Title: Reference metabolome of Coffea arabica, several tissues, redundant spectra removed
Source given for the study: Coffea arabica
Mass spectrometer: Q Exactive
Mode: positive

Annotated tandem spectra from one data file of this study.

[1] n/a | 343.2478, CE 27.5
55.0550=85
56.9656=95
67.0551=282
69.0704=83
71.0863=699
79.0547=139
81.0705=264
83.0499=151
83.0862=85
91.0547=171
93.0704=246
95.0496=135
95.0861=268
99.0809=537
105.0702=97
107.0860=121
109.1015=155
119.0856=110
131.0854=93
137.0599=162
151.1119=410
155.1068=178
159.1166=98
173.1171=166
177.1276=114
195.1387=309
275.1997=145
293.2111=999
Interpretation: Main product ions: 293.2111 C18H29O3+, 71.0863 C5H11+. Likely formula C19H34O5 ([M+H]+, ion C19H35O5+). Class: Fatty Acyls. Estimated probability 0.93.

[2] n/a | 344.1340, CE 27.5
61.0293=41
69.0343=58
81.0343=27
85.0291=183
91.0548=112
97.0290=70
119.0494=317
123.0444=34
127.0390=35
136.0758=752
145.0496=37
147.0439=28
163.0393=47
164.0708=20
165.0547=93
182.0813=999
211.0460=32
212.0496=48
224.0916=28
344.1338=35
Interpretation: Main product ions: 182.0813 C9H12NO3+, 165.0547 C9H9O3+, 136.0758 C8H10NO+, 119.0494 C8H7O+, 91.0548 C7H7+, 85.0291 C4H5O2+. Composition C15H22NO8+; not identified further. Class: Carboxylic acids and derivatives. Estimated probability 1.00.

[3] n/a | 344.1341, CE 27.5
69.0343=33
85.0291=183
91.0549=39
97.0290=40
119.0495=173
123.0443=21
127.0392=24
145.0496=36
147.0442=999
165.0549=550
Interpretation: Fragment formulas: 165.0549 C9H9O3+, 147.0442 C9H7O2+, 85.0291 C4H5O2+. Likely formula C15H18O8 ([M+NH4]+, ion C15H22NO8+). Class: Organooxygen compounds. Estimated probability 1.00.
Chance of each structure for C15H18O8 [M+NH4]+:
O=C(O)C=Cc1ccc(OC2OC(CO)C(O)C(O)C2O)cc1: 0.30
Coumaroyl Hexoside, O=C(C=Cc1ccc(O)cc1)OC1OC(CO)C(O)C(O)C1O: 0.08
O=C(O)C=Cc1ccccc1OC1OC(CO)C(O)C(O)C1O: 0.05
not listed: 0.57

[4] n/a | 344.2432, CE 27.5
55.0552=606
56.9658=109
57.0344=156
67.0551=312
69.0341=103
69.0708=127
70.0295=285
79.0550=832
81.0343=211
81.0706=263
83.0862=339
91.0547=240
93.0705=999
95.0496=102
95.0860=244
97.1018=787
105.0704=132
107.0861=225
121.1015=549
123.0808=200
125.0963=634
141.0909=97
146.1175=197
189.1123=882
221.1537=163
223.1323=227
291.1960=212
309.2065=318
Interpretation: Assigned ions: 189.1123 C9H17O4+, 125.0963 C8H13O+, 97.1018 C7H13+, 93.0705 C7H9+, 79.0550 C6H7+, 55.0552 C4H7+. Composition C18H34NO5+; not identified further. Estimated probability 1.00.

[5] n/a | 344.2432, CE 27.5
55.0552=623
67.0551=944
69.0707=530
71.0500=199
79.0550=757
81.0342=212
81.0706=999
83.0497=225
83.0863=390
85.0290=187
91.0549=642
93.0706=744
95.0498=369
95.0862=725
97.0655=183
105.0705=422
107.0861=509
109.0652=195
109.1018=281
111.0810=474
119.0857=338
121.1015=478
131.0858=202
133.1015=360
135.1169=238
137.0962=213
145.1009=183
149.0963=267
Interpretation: Main product ions: 93.0706 C7H9+, 81.0706 C6H9+, 79.0550 C6H7+, 67.0551 C5H7+. Likely formula C18H30O5 ([M+NH4]+, ion C18H34NO5+). Estimated probability 0.95.

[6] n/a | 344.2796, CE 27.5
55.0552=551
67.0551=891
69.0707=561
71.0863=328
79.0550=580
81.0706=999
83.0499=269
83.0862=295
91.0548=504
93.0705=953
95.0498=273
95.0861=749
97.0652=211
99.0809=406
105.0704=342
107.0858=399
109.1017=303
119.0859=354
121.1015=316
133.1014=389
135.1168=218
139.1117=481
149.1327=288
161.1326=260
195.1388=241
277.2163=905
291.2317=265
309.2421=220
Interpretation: Main product ions: 277.2163 C18H29O2+, 95.0861 C7H11+, 93.0705 C7H9+, 81.0706 C6H9+, 79.0550 C6H7+, 67.0551 C5H7+. Likely formula C19H34O4 ([M+NH4]+, ion C19H38NO4+). Class: Fatty Acyls. Estimated probability 0.96.

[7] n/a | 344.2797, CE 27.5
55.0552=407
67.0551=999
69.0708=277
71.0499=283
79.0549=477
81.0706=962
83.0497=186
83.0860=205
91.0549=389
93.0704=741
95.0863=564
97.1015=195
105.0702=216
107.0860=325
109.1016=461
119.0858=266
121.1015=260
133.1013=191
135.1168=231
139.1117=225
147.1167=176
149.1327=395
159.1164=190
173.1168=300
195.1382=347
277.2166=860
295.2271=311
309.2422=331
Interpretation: Fragment formulas: 277.2166 C18H29O2+, 81.0706 C6H9+, 67.0551 C5H7+. Likely formula C19H34O4 ([M+NH4]+, ion C19H38NO4+). Class: Fatty Acyls. Estimated probability 0.96.

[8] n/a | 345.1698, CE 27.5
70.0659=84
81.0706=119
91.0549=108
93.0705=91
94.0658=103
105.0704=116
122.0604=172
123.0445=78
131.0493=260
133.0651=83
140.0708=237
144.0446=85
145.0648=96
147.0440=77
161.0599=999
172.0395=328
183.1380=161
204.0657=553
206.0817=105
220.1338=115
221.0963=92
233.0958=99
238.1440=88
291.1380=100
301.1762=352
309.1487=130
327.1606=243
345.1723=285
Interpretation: Peaks explained: 161.0599 C10H9O2+, 131.0493 C9H7O+. Composition C20H25O5+; not identified further. Estimated probability 0.98.

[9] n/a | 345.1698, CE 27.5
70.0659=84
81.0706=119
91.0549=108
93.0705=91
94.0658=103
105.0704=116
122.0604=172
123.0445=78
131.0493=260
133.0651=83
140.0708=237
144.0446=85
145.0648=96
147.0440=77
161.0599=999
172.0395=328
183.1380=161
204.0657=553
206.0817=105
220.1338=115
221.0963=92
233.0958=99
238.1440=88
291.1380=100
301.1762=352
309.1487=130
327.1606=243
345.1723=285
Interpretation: Composition C20H25O5+; not identified further. Estimated probability 0.98.

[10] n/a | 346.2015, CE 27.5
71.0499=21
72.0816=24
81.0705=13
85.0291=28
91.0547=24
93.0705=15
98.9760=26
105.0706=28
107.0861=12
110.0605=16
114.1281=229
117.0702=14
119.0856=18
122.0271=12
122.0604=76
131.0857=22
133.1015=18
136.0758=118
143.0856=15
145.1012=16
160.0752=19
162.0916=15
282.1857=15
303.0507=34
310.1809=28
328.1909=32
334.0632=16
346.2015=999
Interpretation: Peaks explained: 328.1909 C20H26NO3+, 136.0758 C8H10NO+, 122.0604 C7H8NO+, 114.1281 C7H16N+. Composition C20H28NO4+; not identified further. Estimated probability 0.99.

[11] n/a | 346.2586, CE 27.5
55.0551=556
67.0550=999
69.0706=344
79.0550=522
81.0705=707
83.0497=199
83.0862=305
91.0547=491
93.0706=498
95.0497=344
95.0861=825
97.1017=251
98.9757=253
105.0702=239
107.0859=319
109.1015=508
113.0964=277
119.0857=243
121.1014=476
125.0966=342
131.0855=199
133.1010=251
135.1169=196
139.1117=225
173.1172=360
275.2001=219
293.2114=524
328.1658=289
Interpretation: Assigned ions: 95.0861 C7H11+, 67.0550 C5H7+. Likely formula C18H32O5 ([M+NH4]+, ion C18H36NO5+). Estimated probability 0.93.

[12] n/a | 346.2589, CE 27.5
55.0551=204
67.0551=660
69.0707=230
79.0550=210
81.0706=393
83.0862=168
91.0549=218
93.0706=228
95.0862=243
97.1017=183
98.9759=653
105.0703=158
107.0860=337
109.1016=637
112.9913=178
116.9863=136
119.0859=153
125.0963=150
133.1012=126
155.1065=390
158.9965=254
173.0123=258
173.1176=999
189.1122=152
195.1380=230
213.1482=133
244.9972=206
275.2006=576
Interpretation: Peaks explained: 275.2006 C18H27O2+, 173.1176 C9H17O3+, 109.1016 C8H13+, 67.0551 C5H7+. Likely formula C18H32O5 ([M+NH4]+, ion C18H36NO5+). Class: Fatty Acyls. Estimated probability 0.94.

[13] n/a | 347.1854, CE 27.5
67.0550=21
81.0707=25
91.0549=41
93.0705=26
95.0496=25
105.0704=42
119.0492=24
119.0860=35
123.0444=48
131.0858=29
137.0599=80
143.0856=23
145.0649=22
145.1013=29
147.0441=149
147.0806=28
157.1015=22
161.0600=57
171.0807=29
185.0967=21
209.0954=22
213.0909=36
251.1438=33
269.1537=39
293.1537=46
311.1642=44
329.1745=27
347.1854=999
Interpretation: Fragments: 161.0600 C10H9O2+, 147.0441 C9H7O2+, 137.0599 C8H9O2+. Composition C20H27O5+; not identified further. Estimated probability 0.99.

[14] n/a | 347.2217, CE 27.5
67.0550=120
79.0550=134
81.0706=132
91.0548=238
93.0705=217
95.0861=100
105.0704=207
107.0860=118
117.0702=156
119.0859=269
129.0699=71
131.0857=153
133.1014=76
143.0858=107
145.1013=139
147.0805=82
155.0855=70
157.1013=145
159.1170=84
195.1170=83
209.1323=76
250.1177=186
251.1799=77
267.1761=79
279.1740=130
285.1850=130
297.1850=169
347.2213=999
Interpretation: Main product ions: 297.1850 C20H25O2+, 119.0859 C9H11+, 117.0702 C9H9+, 105.0704 C8H9+, 93.0705 C7H9+, 91.0548 C7H7+. Composition C21H31O4+; not identified further. Estimated probability 1.00.

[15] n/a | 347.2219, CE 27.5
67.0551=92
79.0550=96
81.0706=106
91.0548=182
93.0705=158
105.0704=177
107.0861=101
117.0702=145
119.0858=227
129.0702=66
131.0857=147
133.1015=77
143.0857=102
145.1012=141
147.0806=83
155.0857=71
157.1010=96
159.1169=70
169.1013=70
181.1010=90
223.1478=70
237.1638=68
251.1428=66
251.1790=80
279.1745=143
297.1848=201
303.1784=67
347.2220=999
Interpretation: Peaks explained: 297.1848 C20H25O2+, 119.0858 C9H11+. Composition C21H31O4+; not identified further. Estimated probability 1.00.

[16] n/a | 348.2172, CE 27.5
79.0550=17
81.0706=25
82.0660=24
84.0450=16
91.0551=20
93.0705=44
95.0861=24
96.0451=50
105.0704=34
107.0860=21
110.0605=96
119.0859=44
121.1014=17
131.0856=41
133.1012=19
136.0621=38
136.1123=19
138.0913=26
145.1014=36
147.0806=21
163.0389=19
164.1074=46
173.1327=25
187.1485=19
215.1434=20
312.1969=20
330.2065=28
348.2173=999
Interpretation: Peaks explained: 164.1074 C10H14NO+, 110.0605 C6H8NO+, 96.0451 C5H6NO+. Likely formula C20H29NO4 ([M+H]+, ion C20H30NO4+). Estimated probability 0.92.

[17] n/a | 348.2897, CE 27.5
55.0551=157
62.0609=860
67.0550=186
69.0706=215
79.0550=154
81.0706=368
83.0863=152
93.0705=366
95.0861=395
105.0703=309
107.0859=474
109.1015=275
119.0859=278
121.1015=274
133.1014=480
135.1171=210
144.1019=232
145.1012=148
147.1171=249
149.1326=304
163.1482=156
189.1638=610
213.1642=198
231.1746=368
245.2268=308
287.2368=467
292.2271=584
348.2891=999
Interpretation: Peaks explained: 292.2271 C18H30NO2+, 189.1638 C14H21+, 62.0609 C2H8NO+. N-acylethanolamine; NAE 20:4; C22H37NO2; [M+H]+.

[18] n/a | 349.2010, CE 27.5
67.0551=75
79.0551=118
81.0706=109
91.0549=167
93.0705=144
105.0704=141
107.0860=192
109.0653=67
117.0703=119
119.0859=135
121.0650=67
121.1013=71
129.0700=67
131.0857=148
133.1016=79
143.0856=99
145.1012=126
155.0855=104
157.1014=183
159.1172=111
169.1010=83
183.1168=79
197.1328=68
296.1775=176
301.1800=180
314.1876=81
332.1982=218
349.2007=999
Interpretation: Fragment formulas: 301.1800 C19H25O3+, 157.1014 C12H13+, 107.0860 C8H11+, 91.0549 C7H7+. Composition C20H29O5+; not identified further. Estimated probability 1.00.

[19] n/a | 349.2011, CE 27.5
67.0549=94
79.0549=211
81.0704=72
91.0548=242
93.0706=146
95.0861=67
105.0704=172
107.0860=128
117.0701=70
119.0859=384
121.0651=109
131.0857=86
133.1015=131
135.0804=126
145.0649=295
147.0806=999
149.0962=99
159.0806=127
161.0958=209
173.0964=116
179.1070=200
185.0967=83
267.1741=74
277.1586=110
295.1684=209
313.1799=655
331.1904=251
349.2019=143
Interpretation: Fragments: 313.1799 C20H25O3+, 147.0806 C10H11O+, 119.0859 C9H11+. Likely formula C20H28O5 ([M+H]+, ion C20H29O5+). Estimated probability 0.84.

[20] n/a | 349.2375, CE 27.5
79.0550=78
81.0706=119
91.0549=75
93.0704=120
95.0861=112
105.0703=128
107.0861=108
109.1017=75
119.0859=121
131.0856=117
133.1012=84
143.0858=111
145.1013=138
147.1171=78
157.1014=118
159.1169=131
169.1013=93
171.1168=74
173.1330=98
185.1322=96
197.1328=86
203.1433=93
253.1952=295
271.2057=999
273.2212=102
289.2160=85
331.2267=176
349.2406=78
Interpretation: Assigned ions: 271.2057 C19H27O+, 253.1952 C19H25+. Composition C21H33O4+; not identified further. Estimated probability 1.00.

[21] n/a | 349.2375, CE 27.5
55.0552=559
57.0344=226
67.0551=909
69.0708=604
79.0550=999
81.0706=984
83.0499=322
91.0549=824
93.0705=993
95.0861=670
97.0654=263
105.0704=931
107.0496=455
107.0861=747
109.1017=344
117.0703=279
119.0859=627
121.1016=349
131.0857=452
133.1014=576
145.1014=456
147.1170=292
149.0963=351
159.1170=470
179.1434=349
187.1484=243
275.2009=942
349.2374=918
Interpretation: Assigned ions: 275.2009 C18H27O2+, 105.0704 C8H9+, 93.0705 C7H9+, 81.0706 C6H9+, 79.0550 C6H7+, 67.0551 C5H7+. Composition C21H33O4+; not identified further. Estimated probability 1.00.
Chance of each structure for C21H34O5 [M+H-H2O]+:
CCC=CCC1C(=O)C=CC1CCCCCCCC(=O)OCC(O)CO: 0.38
not listed: 0.62

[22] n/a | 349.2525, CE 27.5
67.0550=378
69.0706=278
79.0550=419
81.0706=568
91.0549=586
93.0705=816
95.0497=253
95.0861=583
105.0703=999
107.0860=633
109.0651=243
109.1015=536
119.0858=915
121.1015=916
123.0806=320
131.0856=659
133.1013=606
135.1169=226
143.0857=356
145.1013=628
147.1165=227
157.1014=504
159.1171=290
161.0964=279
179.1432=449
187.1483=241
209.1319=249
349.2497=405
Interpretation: Fragment formulas: 121.1015 C9H13+, 105.0703 C8H9+. Composition C25H33O+; not identified further. Estimated probability 0.91.
Chance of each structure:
CC(C=O)=CC=CC=C(C)C=CC=C(C)C=CC1C(C)=CC(O)CC1(C)C as [M+H-H2O]+: 0.09
CC(C=O)=CC=CC=C(C)C=CC=C(C)C=CC1C(C)=CC=CC1(C)C as [M+H]+ (in silico): 0.04
CC(C)=CC=CC(C)=CC=CC(C)=CC=CC=C(C)C=CC=C(C)C=O as [M+H]+ (in silico): 0.03
not listed: 0.84
